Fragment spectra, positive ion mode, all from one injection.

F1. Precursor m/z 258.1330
86.0604 (4%) C4H8NO+ (C8H12O4 lost); 104.1068 (5%) C5H14NO+ (C7H6O4 lost); 128.0706 (3%); 166.0497 (3%); 167.0576 (6%); 168.0659 (4%) C8H10NO3+ (C4H10O2 lost); 169.0739 (4%); 182.0813 (85%) C9H12NO3+ (C3H8O2 lost); 195.0891 (3%); 196.0975 (4%) C10H14NO3+ (C2H6O2 lost)
213.0997 (71%) C10H15NO4+•; 240.0874 (3%); 240.1223 (18%) C12H18NO4+ (H2O lost); 240.1593 (4%); 258.1339 (100%) precursor
C12H20NO5+; most likely C12H19NO5 as [M+H]+. No structure assigned. tR 0.5 min.

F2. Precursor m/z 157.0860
79.0545 (3%); 83.0492 (10%) C5H7O+ (C3H6O2 lost); 83.0856 (10%) C6H11+ (C2H2O3 lost); 85.0286 (3%); 93.0700 (13%) C7H9+ (CH2O2 + H2O lost); 95.0492 (6%) C6H7O+ (C2H6O2 lost); 97.0284 (23%) C5H5O2+ (C3H8O lost); 97.0649 (100%) C6H9O+ (C2H4O2 lost); 98.0967 (3%); 99.0441 (10%) C5H7O2+ (C3H6O lost)
111.0441 (16%) C6H7O2+ (C2H6O lost); 111.0805 (98%) C7H11O+ (CH2O2 lost); 112.0759 (3%); 113.0234 (9%) C5H5O3+ (C3H8 lost); 115.0390 (6%) C5H7O3+ (C3H6 lost); 115.0754 (9%) C6H11O2+ (C2H2O lost); 121.0284 (5%); 125.0234 (32%); 129.0909 (4%) C7H13O2+ (CO lost); 131.0553 (3%)
139.0389 (18%); 139.0502 (6%); 139.0754 (93%) C8H11O2+ (H2O lost); 157.0857 (25%) precursor
C8H13O3+; most likely C8H12O3 as [M+H]+. No structure assigned. tR 0.5 min.

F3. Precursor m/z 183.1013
79.0544 (6%) C6H7+ (C4H8O3 lost); 81.0700 (8%) C6H9+ (C4H6O3 lost); 83.0494 (6%) C5H7O+ (C5H8O2 lost); 93.0700 (9%) C7H9+ (C3H6O3 lost); 95.0492 (100%) C6H7O+ (C4H8O2 lost); 95.0857 (16%) C7H11+ (C3H4O3 lost); 97.0648 (11%) C6H9O+ (C4H6O2 lost); 99.0441 (22%) C5H7O2+ (C5H8O lost); 105.0701 (8%) C8H9+ (C2H6O3 lost); 109.0649 (29%) C7H9O+ (C3H6O2 lost)
109.1013 (5%) C8H13+ (C2H2O3 lost); 113.0345 (6%); 119.0855 (11%) C9H11+ (CH2O2 + H2O lost); 122.0602 (5%); 123.0441 (41%) C7H7O2+ (C3H8O lost); 123.0805 (34%); 125.0597 (20%) C7H9O2+ (C3H6O lost); 137.0598 (21%) C8H9O2+ (C2H6O lost); 137.0960 (15%) C9H13O+ (CH2O2 lost); 138.0913 (6%)
139.0750 (5%) C8H11O2+ (C2H4O lost); 140.0469 (11%) C7H8O3+•; 147.0805 (12%) C10H11O+ (2 H2O lost); 155.0703 (19%) C8H11O3+ (C2H4 lost); 165.0541 (8%); 165.0906 (30%) C10H13O2+ (H2O lost); 165.1106 (5%); 183.1012 (29%) precursor
Composition C10H15O3+; not identified further. tR 0.5 min.

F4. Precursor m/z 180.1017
91.0542 (2%) C7H7+ (C3H7NO2 lost); 108.0444 (1%) C6H6NO+ (C4H8O lost); 110.0601 (1%) C6H8NO+ (C4H6O lost); 120.0812 (2%) C8H10N+ (C2H4O2 lost); 121.0888 (1%); 122.0602 (4%) C7H8NO+ (C3H6O lost); 134.0598 (2%) C8H8NO+ (C2H6O lost); 134.0964 (7%) C9H12N+ (CH2O2 lost); 136.0616 (4%); 136.0758 (4%) C8H10NO+ (C2H4O lost)
137.0833 (2%); 138.0913 (1%); 152.0704 (4%) C8H10NO2+ (C2H4 lost); 162.0546 (2%); 162.0915 (29%) C10H12NO+ (H2O lost); 162.1277 (2%); 175.0280 (1%); 180.1019 (100%) precursor
C10H14NO2+; most likely C10H13NO2 as [M+H]+. No structure assigned. tR 0.5 min.
Possible structures for C10H13NO2 [M+H]+ (probability): Maltoxazine, O=C1CCC2=C1N1CCCC1OC2, p=0.06 | CC(O)=C1CC(=O)C2=C1CCCN2, p=0.04 | something else, p=0.90

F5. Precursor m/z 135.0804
79.0545 (5%) C6H7+ (C3H4O lost); 95.0492 (12%) C6H7O+ (C3H4 lost); 107.0492 (83%) C7H7O+ (C2H4 lost); 107.0855 (4%) C8H11+ (CO lost); 135.0805 (100%)
Composition C9H11O+; not identified further. Likely class: Phenol ethers. tR 0.5 min.

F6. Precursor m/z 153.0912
79.0545 (15%) C6H7+ (C3H6O2 lost); 81.0701 (7%) C6H9+ (C3H4O2 lost); 83.0493 (9%) C5H7O+ (C4H6O lost); 91.0544 (6%) C7H7+ (C2H6O2 lost); 93.0699 (21%) C7H9+ (C2H4O2 lost); 95.0492 (80%) C6H7O+ (C3H6O lost); 97.0648 (6%) C6H9O+ (C3H4O lost); 99.0442 (3%); 107.0492 (30%) C7H7O+ (C2H6O lost); 107.0856 (14%) C8H11+ (CH2O2 lost)
109.0286 (4%) C6H5O2+ (C3H8 lost); 109.0649 (15%) C7H9O+ (C2H4O lost); 111.0442 (32%) C6H7O2+ (C3H6 lost); 111.0805 (100%) C7H11O+ (C2H2O lost); 125.0598 (27%) C7H9O2+ (C2H4 lost); 125.0961 (6%) C8H13O+ (CO lost); 135.0444 (10%); 135.0806 (15%); 153.0912 (46%) precursor
Composition C9H13O2+; not identified further. tR 0.6 min.

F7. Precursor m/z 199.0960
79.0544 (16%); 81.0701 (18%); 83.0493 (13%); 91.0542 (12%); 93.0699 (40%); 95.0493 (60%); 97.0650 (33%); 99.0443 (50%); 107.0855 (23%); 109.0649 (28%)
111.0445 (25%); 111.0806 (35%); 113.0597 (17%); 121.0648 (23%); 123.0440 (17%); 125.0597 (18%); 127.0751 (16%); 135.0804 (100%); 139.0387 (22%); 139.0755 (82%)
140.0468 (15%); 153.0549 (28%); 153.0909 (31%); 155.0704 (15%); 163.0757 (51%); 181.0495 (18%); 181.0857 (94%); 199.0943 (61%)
Unknown. tR 0.6 min.

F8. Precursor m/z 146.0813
82.0651 (4%); 84.0809 (4%) C5H10N+ (CH2O3 lost); 86.0597 (6%) C4H8NO+ (C2H4O2 lost); 86.0966 (91%); 87.0442 (40%) C4H7O2+ (C2H5NO lost); 100.0392 (14%) C4H6NO2+ (C2H6O lost); 100.0471 (4%); 100.0756 (11%) C5H10NO+ (CH2O2 lost); 100.1118 (6%); 101.0596 (8%) C5H9O2+ (CH3NO lost)
118.0500 (100%) C4H8NO3+ (C2H4 lost); 118.0866 (6%) C5H12NO2+ (CO lost); 122.9691 (7%); 128.0192 (9%); 128.0502 (4%); 128.0707 (39%) C6H10NO2+ (H2O lost); 128.1435 (61%); 129.0910 (8%); 146.0803 (60%) precursor
C6H12NO3+; most likely C6H11NO3 as [M+H]+. No structure assigned. Likely class: Carboxylic acids and derivatives. tR 0.6 min.

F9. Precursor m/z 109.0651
79.0545 (37%) C6H7+ (CH2O lost); 81.0337 (14%) C5H5O+ (C2H4 lost); 81.0701 (48%) C6H9+ (CO lost); 91.0542 (5%) C7H7+ (H2O lost); 94.0413 (4%); 107.0491 (2%); 109.0649 (100%) precursor
Composition C7H9O+; not identified further. tR 0.6 min.

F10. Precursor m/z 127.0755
79.0545 (19%) C6H7+ (CH4O2 lost); 81.0337 (18%) C5H5O+ (C2H6O lost); 81.0701 (72%) C6H9+ (CH2O2 lost); 83.0493 (32%) C5H7O+ (C2H4O lost); 85.0286 (100%) C4H5O2+ (C3H6 lost); 85.0650 (12%) C5H9O+ (C2H2O lost); 99.0441 (5%) C5H7O2+ (C2H4 lost); 99.0806 (7%) C6H11O+ (CO lost); 109.0285 (12%); 109.0649 (21%) C7H9O+ (H2O lost)
127.0754 (48%) precursor
Composition C7H11O2+; not identified further. tR 0.6 min.

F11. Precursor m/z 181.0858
79.0545 (11%) C6H7+ (C4H6O3 lost); 81.0336 (9%) C5H5O+ (C5H8O2 lost); 83.0491 (4%) C5H7O+ (C5H6O2 lost); 91.0543 (8%) C7H7+ (C3H6O3 lost); 93.0701 (23%) C7H9+ (C3H4O3 lost); 95.0492 (21%) C6H7O+ (C4H6O2 lost); 97.0647 (8%) C6H9O+ (C4H4O2 lost); 99.0441 (40%) C5H7O2+ (C5H6O lost); 107.0491 (12%) C7H7O+ (C3H6O2 lost); 107.0856 (27%) C8H11+ (C2H2O3 lost)
109.0285 (36%) C6H5O2+ (C4H8O lost); 109.0651 (8%) C7H9O+ (C3H4O2 lost); 111.0439 (5%) C6H7O2+ (C4H6O lost); 111.0806 (12%) C7H11O+ (C3H2O2 lost); 117.0699 (11%) C9H9+ (CH2O2 + H2O lost); 121.0648 (38%) C8H9O+ (C2H4O2 lost); 121.1010 (5%); 123.0441 (15%) C7H7O2+ (C3H6O lost); 125.0596 (5%) C7H9O2+ (C3H4O lost); 135.0439 (5%) C8H7O2+ (C2H6O lost)
135.0805 (100%); 137.0597 (8%) C8H9O2+ (C2H4O lost); 139.0753 (27%) C8H11O2+ (C2H2O lost); 153.0550 (16%) C8H9O3+ (C2H4 lost); 153.0911 (7%) C9H13O2+ (CO lost); 163.0499 (5%); 163.0754 (61%) C10H11O2+ (H2O lost); 181.0854 (77%) precursor
Composition C10H13O3+; not identified further. tR 0.6 min.

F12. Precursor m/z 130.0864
84.0446 (100%) C4H6NO+ (C2H6O lost); 85.0286 (29%) C4H5O2+ (C2H7N lost); 85.0649 (11%) C5H9O+ (CH3NO lost); 97.0075 (4%); 130.0863 (13%) precursor
Composition C6H12NO2+; not identified further. tR 0.6 min.

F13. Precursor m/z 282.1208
153.0407 (3%); 164.0569 (59%) C6H6N5O+ (C5H10O3 lost); 192.0511 (10%) C7H6N5O2+ (C4H10O2 lost); 208.0830 (94%) C8H10N5O2+ (C3H6O2 lost); 236.0777 (51%) C9H10N5O3+ (C2H6O lost); 236.1133 (4%); 238.0930 (3%); 246.0738 (3%); 264.1598 (6%); 282.1197 (100%) precursor
C11H16N5O4+; most likely C11H15N5O4 as [M+H]+. No structure assigned. Likely class: Imidazopyrimidines. tR 0.7 min.

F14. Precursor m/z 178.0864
91.0543 (1%) C7H7+ (C3H5NO2 lost); 107.0733 (1%); 108.0806 (1%) C7H10N+ (C3H2O2 lost); 119.0491 (5%) C8H7O+ (C2H5NO lost); 120.0810 (3%) C8H10N+ (C2H2O2 lost); 121.0884 (1%); 122.0600 (1%) C7H8NO+ (C3H4O lost); 122.0967 (1%) C8H12N+ (C2O2 lost); 125.1451 (1%); 132.0806 (1%) C9H10N+ (CH2O2 lost)
133.0649 (1%) C9H9O+ (CH3NO lost); 134.0597 (1%) C8H8NO+ (C2H4O lost); 134.0964 (1%) C9H12N+ (CO2 lost); 135.1040 (1%); 136.0757 (11%) C8H10NO+ (C2H2O lost); 150.0547 (1%) C8H8NO2+ (C2H4 lost); 150.0912 (3%) C9H12NO+ (CO lost); 160.0756 (8%) C10H10NO+ (H2O lost); 160.1121 (2%); 163.0629 (3%) C9H9NO2+•
172.9420 (1%); 178.0864 (100%) precursor
C10H12NO2+; most likely C10H11NO2 as [M+H]+. No structure assigned. tR 0.7 min.
Possible structures for C10H11NO2 [M+H]+ (probability): 5-Hydroxytryptophol, OCCc1c[nH]c2ccc(O)cc12, p=0.14 | something else, p=0.86

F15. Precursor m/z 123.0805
79.0545 (9%) C6H7+ (C2H4O lost); 81.0337 (3%) C5H5O+ (C3H6 lost); 81.0701 (18%) C6H9+ (C2H2O lost); 91.0544 (2%); 93.0700 (9%) C7H9+ (CH2O lost); 95.0492 (33%) C6H7O+ (C2H4 lost); 95.0856 (46%) C7H11+ (CO lost); 96.0443 (5%); 100.0245 (4%); 105.0699 (4%) C8H9+ (H2O lost)
108.0569 (3%); 118.0350 (1%); 123.0805 (100%)
Composition C8H11O+; not identified further. tR 0.7 min.

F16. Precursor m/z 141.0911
79.0545 (6%) C6H7+ (C2H6O2 lost); 81.0701 (21%) C6H9+ (C2H4O2 lost); 85.0286 (4%) C4H5O2+ (C4H8 lost); 85.0649 (6%) C5H9O+ (C3H4O lost); 93.0700 (5%) C7H9+ (CH4O2 lost); 95.0492 (44%) C6H7O+ (C2H6O lost); 95.0856 (60%) C7H11+ (CH2O2 lost); 97.0285 (14%) C5H5O2+ (C3H8 lost); 97.0649 (100%) C6H9O+ (C2H4O lost); 99.0442 (25%) C5H7O2+ (C3H6 lost)
99.0805 (10%) C6H11O+ (C2H2O lost); 113.0598 (14%) C6H9O2+ (C2H4 lost); 113.0961 (7%) C7H13O+ (CO lost); 123.0441 (7%); 123.0805 (29%); 141.0911 (29%) precursor
Composition C8H13O2+; not identified further. tR 0.7 min.

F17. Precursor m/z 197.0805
79.0545 (14%) C6H7+ (C4H6O4 lost); 81.0700 (20%) C6H9+ (C4H4O4 lost); 83.0492 (11%) C5H7O+ (C5H6O3 lost); 86.0600 (8%); 91.0543 (13%) C7H7+ (C3H6O4 lost); 95.0490 (27%) C6H7O+ (C4H6O3 lost); 95.0851 (14%) C7H11+ (C3H2O4 lost); 97.0284 (10%) C5H5O2+ (C5H8O2 lost); 99.0439 (28%) C5H7O2+ (C5H6O2 lost); 105.0699 (10%) C8H9+ (C2H4O4 lost)
109.0647 (63%) C7H9O+ (C3H4O3 lost); 109.1011 (16%) C8H13+ (C2O4 lost); 111.0805 (9%) C7H11O+ (C3H2O3 lost); 123.0446 (10%) C7H7O2+ (C3H6O2 lost); 123.0802 (19%); 127.1115 (10%); 133.0285 (10%) C8H5O2+ (C2H8O2 lost); 133.0648 (11%) C9H9O+ (CH2O2 + H2O lost); 137.0598 (100%) C8H9O2+ (C2H4O2 lost); 137.0963 (16%)
151.0392 (42%) C8H7O3+ (C2H6O lost); 151.0756 (40%) C9H11O2+ (CH2O2 lost); 151.1121 (13%); 153.0548 (8%) C8H9O3+ (C2H4O lost); 165.0542 (21%) C9H9O3+ (CH4O lost); 179.0704 (49%) C10H11O3+ (H2O lost); 179.1047 (26%); 197.0795 (43%) precursor
Composition C10H13O4+; not identified further. Another ion of the same compound would help confirm this. tR 0.7 min.

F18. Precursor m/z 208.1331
87.0440 (3%) C4H7O2+ (C8H11N lost); 107.0729 (2%); 120.0810 (2%) C8H10N+ (C4H8O2 lost); 121.0648 (2%) C8H9O+ (C4H9NO lost); 122.0603 (1%) C7H8NO+ (C5H10O lost); 122.0964 (7%) C8H12N+ (C4H6O2 lost); 129.9238 (2%); 134.0962 (2%) C9H12N+ (C3H6O2 lost); 136.0756 (11%) C8H10NO+ (C4H8O lost); 137.0996 (1%)
138.0549 (2%) C7H8NO2+ (C5H10 lost); 147.0680 (2%); 149.0598 (3%) C9H9O2+ (C3H9N lost); 162.0544 (2%); 162.0914 (20%) C10H12NO+ (C2H6O lost); 164.0709 (5%) C9H10NO2+ (C3H8 lost); 164.1068 (4%) C10H14NO+ (C2H4O lost); 180.0659 (2%); 180.1022 (4%) C10H14NO2+ (C2H4 lost); 190.0501 (3%)
190.0858 (11%); 190.1222 (11%) C12H16NO+ (H2O lost); 208.1333 (100%) precursor
Composition C12H18NO2+; not identified further. tR 0.8 min.

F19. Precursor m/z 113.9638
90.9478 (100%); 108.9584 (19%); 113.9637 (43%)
Unassigned. tR 0.8 min.

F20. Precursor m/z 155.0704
79.0544 (10%) C6H7+ (C2H4O3 lost); 81.0701 (22%) C6H9+ (C2H2O3 lost); 83.0494 (5%) C5H7O+ (C3H4O2 lost); 85.0287 (5%) C4H5O2+ (C4H6O lost); 85.0650 (25%) C5H9O+ (C3H2O2 lost); 90.9478 (5%); 91.0543 (5%) C7H7+ (CH2O2 + H2O lost); 93.0700 (14%) C7H9+ (CH2O3 lost); 95.0493 (45%) C6H7O+ (C2H4O2 lost); 95.0856 (45%)
97.0286 (9%) C5H5O2+ (C3H6O lost); 97.0649 (100%) C6H9O+ (C2H2O2 lost); 99.0442 (76%) C5H7O2+ (C3H4O lost); 109.0649 (60%) C7H9O+ (CH2O2 lost); 109.1013 (16%); 111.0442 (35%) C6H7O2+ (C2H4O lost); 111.0805 (6%) C7H11O+ (CO2 lost); 113.0598 (5%) C6H9O2+ (C2H2O lost); 113.0962 (12%); 113.9638 (27%)
123.0442 (5%) C7H7O2+ (CH4O lost); 127.0754 (35%) C7H11O2+ (CO lost); 131.9744 (12%); 137.0234 (8%); 137.0600 (15%) C8H9O2+ (H2O lost); 137.0961 (23%); 140.0468 (9%); 155.0705 (89%) precursor
Composition C8H11O3+; not identified further. tR 0.8 min.

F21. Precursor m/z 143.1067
79.0545 (10%) C6H7+ (C2H8O2 lost); 81.0701 (11%) C6H9+ (C2H6O2 lost); 83.0494 (28%) C5H7O+ (C3H8O lost); 83.0857 (18%) C6H11+ (C2H4O2 lost); 85.0649 (75%) C5H9O+ (C3H6O lost); 97.0650 (13%) C6H9O+ (C2H6O lost); 97.1012 (42%) C7H13+ (CH2O2 lost); 99.0441 (40%) C5H7O2+ (C3H8 lost); 101.0596 (3%); 107.0856 (100%) C8H11+ (2 H2O lost)
111.0440 (8%); 120.0238 (5%); 125.0598 (6%); 125.0961 (71%) C8H13O+ (H2O lost); 143.1068 (40%) precursor
C8H15O2+; most likely C8H14O2 as [M+H]+. No structure assigned. tR 0.8 min.

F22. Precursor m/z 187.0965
79.0545 (7%) C6H7+ (C3H8O4 lost); 81.0701 (54%) C6H9+ (C3H6O4 lost); 85.0285 (3%); 85.0648 (6%) C5H9O+ (C4H6O3 lost); 95.0857 (20%) C7H11+ (C2H4O4 lost); 97.0648 (12%) C6H9O+ (C3H6O3 lost); 99.0442 (9%) C5H7O2+ (C4H8O2 lost); 99.0805 (44%) C6H11O+ (C3H4O3 lost); 109.0649 (36%) C7H9O+ (C2H6O3 lost); 113.0960 (6%) C7H13O+ (C2H2O3 lost)
123.0805 (38%); 127.0754 (32%) C7H11O2+ (C2H4O2 lost); 129.0546 (7%) C6H9O3+ (C3H6O lost); 141.0911 (100%) C8H13O2+ (CH2O2 lost); 151.0752 (13%) C9H11O2+ (2 H2O lost); 153.0304 (4%); 169.0859 (25%) C9H13O3+ (H2O lost); 187.0966 (8%) precursor
C9H15O4+; most likely C9H14O4 as [M+H]+. No structure assigned. tR 0.8 min.

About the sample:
Species named by the depositors: Homo sapiens
Mass spectrometer: Q Exactive
Study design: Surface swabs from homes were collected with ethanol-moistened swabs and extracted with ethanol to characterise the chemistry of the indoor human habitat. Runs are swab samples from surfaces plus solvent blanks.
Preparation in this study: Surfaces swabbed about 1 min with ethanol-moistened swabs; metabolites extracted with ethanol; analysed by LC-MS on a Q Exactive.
Setting: house
Material: surface swab
Extract: ethanol
Dataset: Homechem LCMS data
Accession: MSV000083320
